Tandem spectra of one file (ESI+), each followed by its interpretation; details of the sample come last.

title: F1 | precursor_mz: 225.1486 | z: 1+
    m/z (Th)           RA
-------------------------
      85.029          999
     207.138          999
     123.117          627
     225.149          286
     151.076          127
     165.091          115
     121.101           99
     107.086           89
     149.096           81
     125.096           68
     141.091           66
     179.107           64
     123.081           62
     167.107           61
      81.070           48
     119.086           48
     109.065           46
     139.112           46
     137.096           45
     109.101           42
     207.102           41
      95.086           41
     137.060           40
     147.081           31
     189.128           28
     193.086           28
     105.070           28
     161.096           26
Likely formula C13H20O3 ([M+H]+, ion C13H21O3+). Confidence 0.95. RT 5.8 min.
Fragment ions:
  225.149 = C13H21O3+ precursor
  207.138 = C13H19O2+ (H2O lost)
  179.107 = C11H15O2+ (C2H6O lost)
  167.107 = C10H15O2+ (C3H6O lost)
  165.091 = C10H13O2+ (C3H8O lost)
  151.076 = C9H11O2+ (C4H10O lost)
  149.096 = C10H13O+ (C3H8O2 lost)
  141.091 = C8H13O2+ (C5H8O lost)
  139.112 = C9H15O+ (C4H6O2 lost)
  137.096 = C9H13O+ (C4H8O2 lost)
  137.060 = C8H9O2+ (C5H12O lost)
  125.096 = C8H13O+
  123.117 = C9H15+
  123.081 = C8H11O+
  121.101 = C9H13+
  119.086 = C9H11+
  109.101 = C8H13+
  109.065 = C7H9O+
  107.086 = C8H11+
  95.086 = C7H11+
  85.029 = C4H5O2+
  81.070 = C6H9+

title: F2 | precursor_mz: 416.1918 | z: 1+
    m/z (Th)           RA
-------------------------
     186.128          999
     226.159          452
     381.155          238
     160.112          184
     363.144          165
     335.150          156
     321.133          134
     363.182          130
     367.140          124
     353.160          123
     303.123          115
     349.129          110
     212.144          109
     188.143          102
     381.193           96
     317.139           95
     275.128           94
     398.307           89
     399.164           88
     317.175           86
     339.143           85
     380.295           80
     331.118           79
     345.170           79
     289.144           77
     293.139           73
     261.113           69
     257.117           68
Composition C19H30NO9+; not identified further. Confidence 0.91. RT 5.8 min.
Fragment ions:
  399.164 = C19H27O9+ (NH3 lost)
  381.155 = C19H25O8+ (H2O + NH3 lost)
  367.140 = C18H23O8+ (CH7NO lost)
  363.144 = C19H23O7+ (2 H2O + NH3 lost)
  353.160 = C18H25O7+ (CH5NO2 lost)
  349.129 = C18H21O7+ (CH9NO2 lost)
  339.143 = C17H23O7+ (C2H7NO2 lost)
  335.150 = C18H23O6+ (CH7NO3 lost)
  331.118 = C18H19O6+ (CH11NO3 lost)
  321.133 = C17H21O6+ (C2H9NO3 lost)
  317.139 = C18H21O5+ (CH9NO4 lost)
  303.123 = C17H19O5+
  293.139 = C16H21O5+
  289.144 = C17H21O4+
  275.128 = C16H19O4+
  257.117 = C16H17O3+
  226.159 = C16H20N+
  212.144 = C15H18N+
  188.143 = C13H18N+
  186.128 = C13H16N+
  160.112 = C11H14N+

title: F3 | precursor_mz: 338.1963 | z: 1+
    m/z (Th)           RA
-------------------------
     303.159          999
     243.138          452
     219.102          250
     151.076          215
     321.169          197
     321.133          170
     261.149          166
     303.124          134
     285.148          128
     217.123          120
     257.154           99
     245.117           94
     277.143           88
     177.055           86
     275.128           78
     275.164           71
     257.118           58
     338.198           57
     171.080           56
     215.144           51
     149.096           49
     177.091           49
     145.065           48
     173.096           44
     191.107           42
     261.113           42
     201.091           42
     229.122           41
Composition C18H28NO5+; not identified further. Confidence 1.00. RT 5.9 min.
Fragment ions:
  338.198 = C18H28NO5+ precursor
  321.169 = C18H25O5+ (NH3 lost)
  303.159 = C18H23O4+ (H2O + NH3 lost)
  285.148 = C18H21O3+ (2 H2O + NH3 lost)
  277.143 = C16H21O4+ (C2H7NO lost)
  275.164 = C17H23O3+ (CH5NO2 lost)
  275.128 = C16H19O4+ (C2H9NO lost)
  261.149 = C16H21O3+ (C2H7NO2 lost)
  261.113 = C15H17O4+ (C3H11NO lost)
  257.154 = C17H21O2+ (CH7NO3 lost)
  257.118 = C16H17O3+ (C2H11NO2 lost)
  245.117 = C15H17O3+ (C3H11NO2 lost)
  243.138 = C16H19O2+ (C2H9NO3 lost)
  229.122 = C15H17O2+
  219.102 = C13H15O3+
  217.123 = C14H17O2+
  215.144 = C15H19O+
  191.107 = C12H15O2+
  177.091 = C11H13O2+
  177.055 = C10H9O3+
  173.096 = C12H13O+
  171.080 = C12H11O+
  151.076 = C9H11O2+
  149.096 = C10H13O+
  145.065 = C10H9O+

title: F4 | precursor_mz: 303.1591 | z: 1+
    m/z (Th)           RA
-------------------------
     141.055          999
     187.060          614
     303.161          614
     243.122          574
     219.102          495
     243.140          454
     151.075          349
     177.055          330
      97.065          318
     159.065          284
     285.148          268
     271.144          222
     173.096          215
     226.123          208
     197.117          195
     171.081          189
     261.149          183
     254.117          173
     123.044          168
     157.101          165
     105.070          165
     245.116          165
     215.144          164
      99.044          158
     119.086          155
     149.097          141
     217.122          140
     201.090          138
Composition C18H23O4+; not identified further. Confidence 0.99. RT 6.0 min.
Fragment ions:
  303.161 = C18H23O4+ precursor
  285.148 = C18H21O3+ (H2O lost)
  261.149 = C16H21O3+ (C2H2O lost)
  245.116 = C15H17O3+ (C3H6O lost)
  219.102 = C13H15O3+ (C5H8O lost)
  217.122 = C14H17O2+ (C4H6O2 lost)
  215.144 = C15H19O+ (C3H4O3 lost)
  201.090 = C13H13O2+
  197.117 = C11H17O3+
  177.055 = C10H9O3+
  173.096 = C12H13O+
  171.081 = C12H11O+
  159.065 = C7H11O4+
  157.101 = C12H13+
  151.075 = C9H11O2+
  149.097 = C10H13O+
  141.055 = C7H9O3+
  123.044 = C7H7O2+
  119.086 = C9H11+
  105.070 = C8H9+
  99.044 = C5H7O2+
  97.065 = C6H9O+

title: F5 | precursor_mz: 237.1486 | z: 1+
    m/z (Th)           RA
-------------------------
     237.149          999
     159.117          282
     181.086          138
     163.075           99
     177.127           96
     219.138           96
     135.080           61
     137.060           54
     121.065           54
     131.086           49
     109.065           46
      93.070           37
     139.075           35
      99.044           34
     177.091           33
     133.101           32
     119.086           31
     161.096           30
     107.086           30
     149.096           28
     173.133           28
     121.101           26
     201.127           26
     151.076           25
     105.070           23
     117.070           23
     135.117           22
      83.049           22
Likely formula C14H20O3 ([M+H]+, ion C14H21O3+). Confidence 0.90. RT 6.0 min.
Fragment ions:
  237.149 = C14H21O3+ precursor
  219.138 = C14H19O2+ (H2O lost)
  201.127 = C14H17O+ (2 H2O lost)
  181.086 = C10H13O3+ (C4H8 lost)
  177.127 = C12H17O+ (C2H4O2 lost)
  177.091 = C11H13O2+ (C3H8O lost)
  173.133 = C13H17+ (CH2O2 + H2O lost)
  163.075 = C10H11O2+ (C4H10O lost)
  161.096 = C11H13O+ (C3H8O2 lost)
  159.117 = C12H15+ (C2H6O3 lost)
  151.076 = C9H11O2+ (C5H10O lost)
  149.096 = C10H13O+ (C4H8O2 lost)
  139.075 = C8H11O2+ (C6H10O lost)
  137.060 = C8H9O2+
  135.117 = C10H15+
  135.080 = C9H11O+
  133.101 = C10H13+
  131.086 = C10H11+
  121.101 = C9H13+
  121.065 = C8H9O+
  119.086 = C9H11+
  117.070 = C9H9+
  109.065 = C7H9O+
  107.086 = C8H11+
  105.070 = C8H9+
  99.044 = C5H7O2+
  93.070 = C7H9+
  83.049 = C5H7O+

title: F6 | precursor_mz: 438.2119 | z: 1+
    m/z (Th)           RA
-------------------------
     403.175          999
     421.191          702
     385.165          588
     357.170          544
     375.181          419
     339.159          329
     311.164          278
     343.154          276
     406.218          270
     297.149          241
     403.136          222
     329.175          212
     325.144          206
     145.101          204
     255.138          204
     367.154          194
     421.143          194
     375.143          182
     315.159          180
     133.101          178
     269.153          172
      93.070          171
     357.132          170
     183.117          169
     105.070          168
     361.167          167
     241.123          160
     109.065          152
Likely formula C22H28O8 ([M+NH4]+, ion C22H32NO8+). Confidence 0.96. RT 6.0 min.
Fragment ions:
  403.175 = C22H27O7+ (H2O + NH3 lost)
  385.165 = C22H25O6+ (2 H2O + NH3 lost)
  375.181 = C21H27O6+ (CH5NO2 lost)
  367.154 = C22H23O5+ (H9NO3 lost)
  357.170 = C21H25O5+ (CH7NO3 lost)
  343.154 = C20H23O5+ (C2H9NO3 lost)
  339.159 = C21H23O4+ (CH9NO4 lost)
  329.175 = C20H25O4+
  325.144 = C20H21O4+
  315.159 = C19H23O4+
  311.164 = C20H23O3+
  297.149 = C19H21O3+
  255.138 = C17H19O2+
  241.123 = C16H17O2+
  183.117 = C14H15+
  145.101 = C11H13+
  133.101 = C10H13+
  109.065 = C7H9O+
  105.070 = C8H9+
  93.070 = C7H9+

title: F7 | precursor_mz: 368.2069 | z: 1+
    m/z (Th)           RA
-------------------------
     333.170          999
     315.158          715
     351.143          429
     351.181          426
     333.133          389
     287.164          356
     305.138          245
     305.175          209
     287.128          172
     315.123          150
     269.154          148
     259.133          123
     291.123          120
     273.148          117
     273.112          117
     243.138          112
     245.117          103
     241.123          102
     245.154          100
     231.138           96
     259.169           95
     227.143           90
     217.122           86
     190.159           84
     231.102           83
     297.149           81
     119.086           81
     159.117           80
Likely formula C19H26O6 ([M+NH4]+, ion C19H30NO6+). Confidence 0.98. RT 6.1 min.
Fragment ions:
  351.181 = C19H27O6+ (NH3 lost)
  333.170 = C19H25O5+ (H2O + NH3 lost)
  315.158 = C19H23O4+ (2 H2O + NH3 lost)
  305.175 = C18H25O4+ (CH5NO2 lost)
  305.138 = C17H21O5+ (C2H9NO lost)
  297.149 = C19H21O3+ (H9NO3 lost)
  291.123 = C16H19O5+ (C3H11NO lost)
  287.164 = C18H23O3+ (CH7NO3 lost)
  287.128 = C17H19O4+ (C2H11NO2 lost)
  273.148 = C17H21O3+ (C2H9NO3 lost)
  273.112 = C16H17O4+ (C3H13NO2 lost)
  269.154 = C18H21O2+ (CH9NO4 lost)
  259.169 = C17H23O2+
  259.133 = C16H19O3+
  245.154 = C16H21O2+
  243.138 = C16H19O2+
  241.123 = C16H17O2+
  231.138 = C15H19O2+
  227.143 = C16H19O+
  217.122 = C14H17O2+
  190.159 = C13H20N+
  159.117 = C12H15+
  119.086 = C9H11+

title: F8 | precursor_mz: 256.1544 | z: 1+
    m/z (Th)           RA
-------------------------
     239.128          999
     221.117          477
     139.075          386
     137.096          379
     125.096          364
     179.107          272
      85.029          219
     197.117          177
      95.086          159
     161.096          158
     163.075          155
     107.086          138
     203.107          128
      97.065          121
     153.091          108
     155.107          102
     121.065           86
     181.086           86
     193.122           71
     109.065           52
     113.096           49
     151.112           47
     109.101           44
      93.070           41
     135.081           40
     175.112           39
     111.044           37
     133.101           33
Composition C13H22NO4+; not identified further. Confidence 1.00. RT 6.1 min.
Fragment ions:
  239.128 = C13H19O4+ (NH3 lost)
  221.117 = C13H17O3+ (H2O + NH3 lost)
  203.107 = C13H15O2+ (2 H2O + NH3 lost)
  197.117 = C11H17O3+ (C2H5NO lost)
  193.122 = C12H17O2+ (CH5NO2 lost)
  181.086 = C10H13O3+ (C3H9NO lost)
  179.107 = C11H15O2+ (C2H7NO2 lost)
  163.075 = C10H11O2+ (C3H11NO2 lost)
  161.096 = C11H13O+ (C2H9NO3 lost)
  155.107 = C9H15O2+
  153.091 = C9H13O2+
  151.112 = C10H15O+
  139.075 = C8H11O2+
  137.096 = C9H13O+
  135.081 = C9H11O+
  125.096 = C8H13O+
  121.065 = C8H9O+
  113.096 = C7H13O+
  109.101 = C8H13+
  109.065 = C7H9O+
  107.086 = C8H11+
  97.065 = C6H9O+
  95.086 = C7H11+
  93.070 = C7H9+
  85.029 = C4H5O2+

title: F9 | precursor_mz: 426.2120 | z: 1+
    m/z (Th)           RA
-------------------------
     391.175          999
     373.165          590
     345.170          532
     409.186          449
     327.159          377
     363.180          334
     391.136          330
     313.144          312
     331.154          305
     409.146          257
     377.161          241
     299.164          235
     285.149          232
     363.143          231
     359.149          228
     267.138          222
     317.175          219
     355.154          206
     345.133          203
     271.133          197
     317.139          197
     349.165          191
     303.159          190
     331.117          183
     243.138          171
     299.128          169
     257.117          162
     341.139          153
Likely formula C21H28O8 ([M+NH4]+, ion C21H32NO8+). Confidence 0.96. RT 6.1 min.
Fragment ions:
  409.186 = C21H29O8+ (NH3 lost)
  391.175 = C21H27O7+ (H2O + NH3 lost)
  373.165 = C21H25O6+ (2 H2O + NH3 lost)
  363.180 = C20H27O6+ (CH5NO2 lost)
  363.143 = C19H23O7+ (C2H9NO lost)
  359.149 = C20H23O6+ (CH9NO2 lost)
  355.154 = C21H23O5+ (H9NO3 lost)
  349.165 = C19H25O6+ (C2H7NO2 lost)
  345.170 = C20H25O5+ (CH7NO3 lost)
  345.133 = C19H21O6+ (C2H11NO2 lost)
  341.139 = C20H21O5+ (CH11NO3 lost)
  331.154 = C19H23O5+ (C2H9NO3 lost)
  331.117 = C18H19O6+ (C3H13NO2 lost)
  327.159 = C20H23O4+ (CH9NO4 lost)
  317.175 = C19H25O4+
  317.139 = C18H21O5+
  313.144 = C19H21O4+
  303.159 = C18H23O4+
  299.164 = C19H23O3+
  299.128 = C18H19O4+
  285.149 = C18H21O3+
  267.138 = C18H19O2+
  243.138 = C16H19O2+

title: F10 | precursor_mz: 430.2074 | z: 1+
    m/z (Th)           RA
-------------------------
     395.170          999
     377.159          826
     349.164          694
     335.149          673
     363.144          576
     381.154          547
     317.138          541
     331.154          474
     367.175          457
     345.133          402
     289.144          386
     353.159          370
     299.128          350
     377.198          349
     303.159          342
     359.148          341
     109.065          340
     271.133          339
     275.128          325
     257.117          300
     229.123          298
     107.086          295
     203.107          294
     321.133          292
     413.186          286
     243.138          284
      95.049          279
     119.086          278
Likely formula C20H28O9 ([M+NH4]+, ion C20H32NO9+). Confidence 0.99. RT 6.2 min.
Fragment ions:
  395.170 = C20H27O8+ (H2O + NH3 lost)
  381.154 = C19H25O8+ (CH7NO lost)
  377.159 = C20H25O7+ (2 H2O + NH3 lost)
  367.175 = C19H27O7+ (CH5NO2 lost)
  363.144 = C19H23O7+ (CH9NO2 lost)
  359.148 = C20H23O6+ (H9NO3 lost)
  353.159 = C18H25O7+ (C2H7NO2 lost)
  349.164 = C19H25O6+ (CH7NO3 lost)
  345.133 = C19H21O6+ (CH11NO3 lost)
  335.149 = C18H23O6+ (C2H9NO3 lost)
  331.154 = C19H23O5+ (CH9NO4 lost)
  321.133 = C17H21O6+
  317.138 = C18H21O5+
  303.159 = C18H23O4+
  299.128 = C18H19O4+
  289.144 = C17H21O4+
  271.133 = C17H19O3+
  229.123 = C15H17O2+
  203.107 = C13H15O2+
  119.086 = C9H11+
  109.065 = C7H9O+
  107.086 = C8H11+
  95.049 = C6H7O+

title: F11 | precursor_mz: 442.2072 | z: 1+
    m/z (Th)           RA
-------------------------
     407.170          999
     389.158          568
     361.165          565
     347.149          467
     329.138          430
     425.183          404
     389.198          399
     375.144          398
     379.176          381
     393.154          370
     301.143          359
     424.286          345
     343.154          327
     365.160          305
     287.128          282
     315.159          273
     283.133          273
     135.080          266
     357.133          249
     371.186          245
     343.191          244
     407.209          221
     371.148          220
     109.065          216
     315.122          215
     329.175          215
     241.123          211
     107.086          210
Likely formula C21H28O9 ([M+NH4]+, ion C21H32NO9+). Confidence 0.97. RT 6.3 min.
Fragment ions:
  407.170 = C21H27O8+ (H2O + NH3 lost)
  393.154 = C20H25O8+ (CH7NO lost)
  379.176 = C20H27O7+ (CH5NO2 lost)
  375.144 = C20H23O7+ (CH9NO2 lost)
  365.160 = C19H25O7+ (C2H7NO2 lost)
  361.165 = C20H25O6+ (CH7NO3 lost)
  357.133 = C20H21O6+ (CH11NO3 lost)
  347.149 = C19H23O6+ (C2H9NO3 lost)
  343.154 = C20H23O5+ (CH9NO4 lost)
  329.175 = C20H25O4+
  329.138 = C19H21O5+
  315.159 = C19H23O4+
  315.122 = C18H19O5+
  301.143 = C18H21O4+
  283.133 = C18H19O3+
  241.123 = C16H17O2+
  135.080 = C9H11O+
  109.065 = C7H9O+
  107.086 = C8H11+

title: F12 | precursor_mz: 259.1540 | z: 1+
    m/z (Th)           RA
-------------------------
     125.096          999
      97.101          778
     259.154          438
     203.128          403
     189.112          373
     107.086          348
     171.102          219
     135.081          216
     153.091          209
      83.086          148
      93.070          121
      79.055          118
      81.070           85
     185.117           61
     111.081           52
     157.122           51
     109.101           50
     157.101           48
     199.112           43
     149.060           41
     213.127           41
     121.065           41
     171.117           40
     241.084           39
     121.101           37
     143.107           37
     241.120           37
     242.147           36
Composition C13H23O5+; not identified further. Confidence 1.00. RT 6.3 min.
Fragment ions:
  259.154 = C13H23O5+ precursor
  203.128 = C10H19O4+ (C3H4O lost)
  189.112 = C9H17O4+ (C4H6O lost)
  185.117 = C10H17O3+ (C3H6O2 lost)
  171.102 = C9H15O3+ (C4H8O2 lost)
  157.122 = C9H17O2+
  157.101 = C12H13+
  153.091 = C9H13O2+
  135.081 = C9H11O+
  125.096 = C8H13O+
  121.065 = C8H9O+
  111.081 = C7H11O+
  109.101 = C8H13+
  107.086 = C8H11+
  97.101 = C7H13+
  93.070 = C7H9+
  83.086 = C6H11+
  81.070 = C6H9+
  79.055 = C6H7+

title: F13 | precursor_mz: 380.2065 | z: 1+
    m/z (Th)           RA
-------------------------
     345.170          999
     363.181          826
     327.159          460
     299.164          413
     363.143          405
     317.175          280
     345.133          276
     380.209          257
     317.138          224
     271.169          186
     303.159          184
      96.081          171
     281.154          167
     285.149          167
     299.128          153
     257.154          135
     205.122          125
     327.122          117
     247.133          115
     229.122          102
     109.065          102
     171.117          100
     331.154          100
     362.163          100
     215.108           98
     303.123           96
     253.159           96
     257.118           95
Likely formula C20H26O6 ([M+NH4]+, ion C20H30NO6+). Confidence 0.96. RT 6.3 min.
Fragment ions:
  380.209 = C20H30NO6+ precursor
  363.181 = C20H27O6+ (NH3 lost)
  345.170 = C20H25O5+ (H2O + NH3 lost)
  331.154 = C19H23O5+ (CH7NO lost)
  327.159 = C20H23O4+ (2 H2O + NH3 lost)
  317.175 = C19H25O4+ (CH5NO2 lost)
  317.138 = C18H21O5+ (C2H9NO lost)
  303.159 = C18H23O4+ (C2H7NO2 lost)
  303.123 = C17H19O5+ (C3H11NO lost)
  299.164 = C19H23O3+ (CH7NO3 lost)
  299.128 = C18H19O4+ (C2H11NO2 lost)
  285.149 = C18H21O3+ (C2H9NO3 lost)
  281.154 = C19H21O2+ (CH9NO4 lost)
  271.169 = C18H23O2+
  257.154 = C17H21O2+
  253.159 = C18H21O+
  247.133 = C15H19O3+
  229.122 = C15H17O2+
  215.108 = C14H15O2+
  205.122 = C13H17O2+
  171.117 = C13H15+
  109.065 = C7H9O+

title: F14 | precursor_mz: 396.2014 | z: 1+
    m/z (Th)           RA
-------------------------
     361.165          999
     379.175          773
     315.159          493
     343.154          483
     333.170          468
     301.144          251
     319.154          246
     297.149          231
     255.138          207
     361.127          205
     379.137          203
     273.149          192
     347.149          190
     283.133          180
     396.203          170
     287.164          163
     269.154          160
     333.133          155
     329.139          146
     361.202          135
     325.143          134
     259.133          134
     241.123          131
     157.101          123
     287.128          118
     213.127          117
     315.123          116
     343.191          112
Likely formula C20H26O7 ([M+NH4]+, ion C20H30NO7+). Confidence 0.99. RT 6.4 min.
Fragment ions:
  396.203 = C20H30NO7+ precursor
  379.175 = C20H27O7+ (NH3 lost)
  361.165 = C20H25O6+ (H2O + NH3 lost)
  347.149 = C19H23O6+ (CH7NO lost)
  343.154 = C20H23O5+ (2 H2O + NH3 lost)
  333.170 = C19H25O5+ (CH5NO2 lost)
  333.133 = C18H21O6+ (C2H9NO lost)
  329.139 = C19H21O5+ (CH9NO2 lost)
  325.143 = C20H21O4+ (H9NO3 lost)
  319.154 = C18H23O5+ (C2H7NO2 lost)
  315.159 = C19H23O4+ (CH7NO3 lost)
  315.123 = C18H19O5+ (C2H11NO2 lost)
  301.144 = C18H21O4+ (C2H9NO3 lost)
  297.149 = C19H21O3+ (CH9NO4 lost)
  287.164 = C18H23O3+
  287.128 = C17H19O4+
  283.133 = C18H19O3+
  273.149 = C17H21O3+
  269.154 = C18H21O2+
  259.133 = C16H19O3+
  255.138 = C17H19O2+
  213.127 = C15H17O+
  157.101 = C12H13+

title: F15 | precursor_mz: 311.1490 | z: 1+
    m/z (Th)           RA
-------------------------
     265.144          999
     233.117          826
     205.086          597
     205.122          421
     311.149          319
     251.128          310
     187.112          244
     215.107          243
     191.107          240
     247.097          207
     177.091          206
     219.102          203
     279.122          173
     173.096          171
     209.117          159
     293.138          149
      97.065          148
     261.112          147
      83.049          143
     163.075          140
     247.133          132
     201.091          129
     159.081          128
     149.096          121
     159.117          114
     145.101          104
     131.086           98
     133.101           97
Likely formula C16H22O6 ([M+H]+, ion C16H23O6+). Confidence 0.97. RT 6.4 min.
Fragment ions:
  311.149 = C16H23O6+ precursor
  293.138 = C16H21O5+ (H2O lost)
  279.122 = C15H19O5+ (CH4O lost)
  265.144 = C15H21O4+ (CH2O2 lost)
  261.112 = C15H17O4+ (CH6O2 lost)
  251.128 = C14H19O4+ (C2H4O2 lost)
  247.133 = C15H19O3+ (CH2O2 + H2O lost)
  247.097 = C14H15O4+ (C2H8O2 lost)
  233.117 = C14H17O3+ (C2H6O3 lost)
  219.102 = C13H15O3+ (C3H8O3 lost)
  215.107 = C14H15O2+ (C2H8O4 lost)
  209.117 = C12H17O3+
  205.122 = C13H17O2+
  205.086 = C12H13O3+
  201.091 = C13H13O2+
  191.107 = C12H15O2+
  187.112 = C13H15O+
  177.091 = C11H13O2+
  173.096 = C12H13O+
  163.075 = C10H11O2+
  159.117 = C12H15+
  159.081 = C11H11O+
  149.096 = C10H13O+
  145.101 = C11H13+
  133.101 = C10H13+
  131.086 = C10H11+
  97.065 = C6H9O+
  83.049 = C5H7O+

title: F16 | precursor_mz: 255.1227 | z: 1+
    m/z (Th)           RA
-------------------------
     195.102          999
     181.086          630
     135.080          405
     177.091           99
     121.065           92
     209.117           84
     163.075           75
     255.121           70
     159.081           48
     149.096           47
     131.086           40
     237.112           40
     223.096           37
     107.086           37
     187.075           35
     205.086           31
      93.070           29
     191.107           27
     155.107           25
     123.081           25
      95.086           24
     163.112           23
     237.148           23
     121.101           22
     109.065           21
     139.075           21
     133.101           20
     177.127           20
Likely formula C13H18O5 ([M+H]+, ion C13H19O5+). Confidence 0.93. RT 6.4 min.
Fragment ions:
  255.121 = C13H19O5+ precursor
  209.117 = C12H17O3+ (CH2O2 lost)
  195.102 = C11H15O3+ (C2H4O2 lost)
  181.086 = C10H13O3+ (C3H6O2 lost)
  177.091 = C11H13O2+ (C2H6O3 lost)
  163.075 = C10H11O2+ (C3H8O3 lost)
  159.081 = C11H11O+ (C2H8O4 lost)
  149.096 = C10H13O+
  135.080 = C9H11O+
  121.065 = C8H9O+

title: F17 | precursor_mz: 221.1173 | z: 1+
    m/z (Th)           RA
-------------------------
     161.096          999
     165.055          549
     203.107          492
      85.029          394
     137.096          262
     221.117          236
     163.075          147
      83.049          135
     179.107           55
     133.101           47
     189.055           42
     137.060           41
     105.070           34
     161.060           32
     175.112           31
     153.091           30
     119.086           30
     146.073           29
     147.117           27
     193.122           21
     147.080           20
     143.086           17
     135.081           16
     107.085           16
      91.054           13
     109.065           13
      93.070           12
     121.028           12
Composition C13H17O3+; not identified further. Confidence 1.00. RT 6.5 min.
Fragment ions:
  221.117 = C13H17O3+ precursor
  203.107 = C13H15O2+ (H2O lost)
  179.107 = C11H15O2+ (C2H2O lost)
  165.055 = C9H9O3+ (C4H8 lost)
  163.075 = C10H11O2+ (C3H6O lost)
  161.096 = C11H13O+ (C2H4O2 lost)
  137.096 = C9H13O+ (C4H4O2 lost)
  137.060 = C8H9O2+ (C5H8O lost)
  133.101 = C10H13+ (C3H4O3 lost)
  85.029 = C4H5O2+
  83.049 = C5H7O+

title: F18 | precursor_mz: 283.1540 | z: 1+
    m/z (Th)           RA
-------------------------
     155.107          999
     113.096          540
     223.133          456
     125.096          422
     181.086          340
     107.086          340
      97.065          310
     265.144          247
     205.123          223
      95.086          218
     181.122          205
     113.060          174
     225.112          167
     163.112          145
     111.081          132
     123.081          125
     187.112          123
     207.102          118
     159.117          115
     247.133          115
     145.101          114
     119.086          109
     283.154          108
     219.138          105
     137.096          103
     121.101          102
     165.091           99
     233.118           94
Composition C15H23O5+; not identified further. Confidence 1.00. RT 6.5 min.
Fragment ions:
  283.154 = C15H23O5+ precursor
  265.144 = C15H21O4+ (H2O lost)
  247.133 = C15H19O3+ (2 H2O lost)
  233.118 = C14H17O3+ (CH6O2 lost)
  225.112 = C12H17O4+ (C3H6O lost)
  223.133 = C13H19O3+ (C2H4O2 lost)
  219.138 = C14H19O2+ (CH2O2 + H2O lost)
  207.102 = C12H15O3+ (C3H8O2 lost)
  205.123 = C13H17O2+ (C2H6O3 lost)
  187.112 = C13H15O+ (C2H8O4 lost)
  181.122 = C11H17O2+
  181.086 = C10H13O3+
  165.091 = C10H13O2+
  163.112 = C11H15O+
  159.117 = C12H15+
  155.107 = C9H15O2+
  145.101 = C11H13+
  137.096 = C9H13O+
  125.096 = C8H13O+
  123.081 = C8H11O+
  121.101 = C9H13+
  119.086 = C9H11+
  113.096 = C7H13O+
  113.060 = C6H9O2+
  111.081 = C7H11O+
  107.086 = C8H11+
  97.065 = C6H9O+
  95.086 = C7H11+

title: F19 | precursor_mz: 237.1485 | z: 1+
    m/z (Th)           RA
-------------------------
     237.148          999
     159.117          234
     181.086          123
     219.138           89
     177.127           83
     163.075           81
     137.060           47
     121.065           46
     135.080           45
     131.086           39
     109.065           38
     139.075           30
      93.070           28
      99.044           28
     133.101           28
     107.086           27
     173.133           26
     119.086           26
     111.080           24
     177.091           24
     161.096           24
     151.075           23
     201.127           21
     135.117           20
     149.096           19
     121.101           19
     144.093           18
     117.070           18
Composition C14H21O3+; not identified further. Confidence 1.00. RT 6.5 min.
Fragment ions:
  237.148 = C14H21O3+ precursor
  219.138 = C14H19O2+ (H2O lost)
  201.127 = C14H17O+ (2 H2O lost)
  181.086 = C10H13O3+ (C4H8 lost)
  177.127 = C12H17O+ (C2H4O2 lost)
  177.091 = C11H13O2+ (C3H8O lost)
  173.133 = C13H17+ (CH2O2 + H2O lost)
  163.075 = C10H11O2+ (C4H10O lost)
  161.096 = C11H13O+ (C3H8O2 lost)
  159.117 = C12H15+ (C2H6O3 lost)
  151.075 = C9H11O2+ (C5H10O lost)
  149.096 = C10H13O+ (C4H8O2 lost)
  139.075 = C8H11O2+ (C6H10O lost)
  137.060 = C8H9O2+
  135.117 = C10H15+
  135.080 = C9H11O+
  133.101 = C10H13+
  131.086 = C10H11+
  121.101 = C9H13+
  121.065 = C8H9O+
  119.086 = C9H11+
  117.070 = C9H9+
  111.080 = C7H11O+
  109.065 = C7H9O+
  107.086 = C8H11+
  99.044 = C5H7O2+
  93.070 = C7H9+

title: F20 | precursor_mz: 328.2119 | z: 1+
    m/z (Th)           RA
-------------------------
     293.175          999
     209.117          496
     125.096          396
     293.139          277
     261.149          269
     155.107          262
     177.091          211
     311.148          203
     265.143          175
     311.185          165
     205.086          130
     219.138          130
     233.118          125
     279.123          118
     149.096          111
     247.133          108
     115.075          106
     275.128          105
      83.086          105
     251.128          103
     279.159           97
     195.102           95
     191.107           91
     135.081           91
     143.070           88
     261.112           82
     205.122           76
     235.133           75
Likely formula C17H26O5 ([M+NH4]+, ion C17H30NO5+). Confidence 0.95. RT 6.5 min.
Fragment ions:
  311.185 = C17H27O5+ (NH3 lost)
  293.175 = C17H25O4+ (H2O + NH3 lost)
  279.159 = C16H23O4+ (CH7NO lost)
  265.143 = C15H21O4+ (C2H9NO lost)
  261.149 = C16H21O3+ (CH9NO2 lost)
  251.128 = C14H19O4+ (C3H11NO lost)
  247.133 = C15H19O3+ (C2H11NO2 lost)
  235.133 = C14H19O3+ (C3H11NO2 lost)
  233.118 = C14H17O3+ (C3H13NO2 lost)
  219.138 = C14H19O2+
  209.117 = C12H17O3+
  195.102 = C11H15O3+
  177.091 = C11H13O2+
  155.107 = C9H15O2+
  149.096 = C10H13O+
  143.070 = C7H11O3+
  135.081 = C9H11O+
  125.096 = C8H13O+
  115.075 = C6H11O2+
  83.086 = C6H11+

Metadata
Source given for the study: Ocean Environmental Samples
Mass spectrometer: Q Exactive
Method: Q Exactive LC-MS
Study: 220420 PlumesBlooms EnvMetabOrbi
